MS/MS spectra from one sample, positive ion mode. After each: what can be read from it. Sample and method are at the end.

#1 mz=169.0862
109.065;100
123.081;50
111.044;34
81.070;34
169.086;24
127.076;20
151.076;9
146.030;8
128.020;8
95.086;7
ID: Composition C9H13O3+; not identified further. (p = 1.00). Retention 4.4 min.
Assigned peaks: 81.070 C6H9+ (loss of C3H4O3); 95.086 C7H11+ (loss of C2H2O3); 109.065 C7H9O+ (loss of C2H4O2); 111.044 C6H7O2+ (loss of C3H6O); 127.076 C7H11O2+ (loss of C2H2O); 151.076 C9H11O2+ (loss of H2O); 169.086 C9H13O3+ (precursor)

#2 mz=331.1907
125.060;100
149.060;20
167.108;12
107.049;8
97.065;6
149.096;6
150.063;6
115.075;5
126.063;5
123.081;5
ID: Composition C20H27O4+; not identified further. (p = 0.96). Retention 4.5 min.
Assigned peaks: 97.065 C6H9O+; 107.049 C7H7O+; 115.075 C6H11O2+; 125.060 C7H9O2+; 149.060 C9H9O2+ (loss of C11H18O2); 149.096 C10H13O+ (loss of C10H14O3); 167.108 C10H15O2+ (loss of C10H12O2)

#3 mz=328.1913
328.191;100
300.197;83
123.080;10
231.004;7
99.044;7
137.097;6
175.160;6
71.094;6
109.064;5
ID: Composition C20H26NO3+; not identified further. (p = 0.98). Retention 4.5 min.
Assigned peaks: 99.044 C5H7O2+; 137.097 C9H13O+ (loss of C11H13NO2); 300.197 C19H26NO2+ (loss of CO); 328.191 C20H26NO3+ (precursor)

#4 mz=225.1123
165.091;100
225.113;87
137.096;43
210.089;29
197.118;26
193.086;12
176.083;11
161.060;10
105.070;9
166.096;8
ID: Composition C12H17O4+; not identified further. (p = 1.00). Retention 4.5 min.
Assigned peaks: 105.070 C8H9+ (loss of C4H8O4); 137.096 C9H13O+ (loss of C3H4O3); 161.060 C10H9O2+ (loss of C2H8O2); 165.091 C10H13O2+ (loss of C2H4O2); 176.083 C11H12O2+•; 193.086 C11H13O3+ (loss of CH4O); 197.118 C11H17O3+ (loss of CO); 210.089 C11H14O4+•; 225.113 C12H17O4+ (precursor)

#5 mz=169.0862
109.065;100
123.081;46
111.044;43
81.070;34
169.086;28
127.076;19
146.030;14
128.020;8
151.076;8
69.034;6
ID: Composition C9H13O3+; not identified further. (p = 1.00). Retention 4.6 min.
Assigned peaks: 69.034 C4H5O+ (loss of C5H8O2); 81.070 C6H9+ (loss of C3H4O3); 109.065 C7H9O+ (loss of C2H4O2); 111.044 C6H7O2+ (loss of C3H6O); 127.076 C7H11O2+ (loss of C2H2O); 151.076 C9H11O2+ (loss of H2O); 169.086 C9H13O3+ (precursor)

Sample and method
Source: Homo sapiens
Acquired on: Q Exactive
Preparation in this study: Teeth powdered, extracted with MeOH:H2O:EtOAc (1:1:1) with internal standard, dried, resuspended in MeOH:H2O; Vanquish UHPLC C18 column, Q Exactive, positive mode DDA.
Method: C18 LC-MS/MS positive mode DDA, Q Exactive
Treatment: peroxymonosulfate bleaching
Material: tooth crown (enamel and dentin)
Title: phase 3 300 human teeth samples
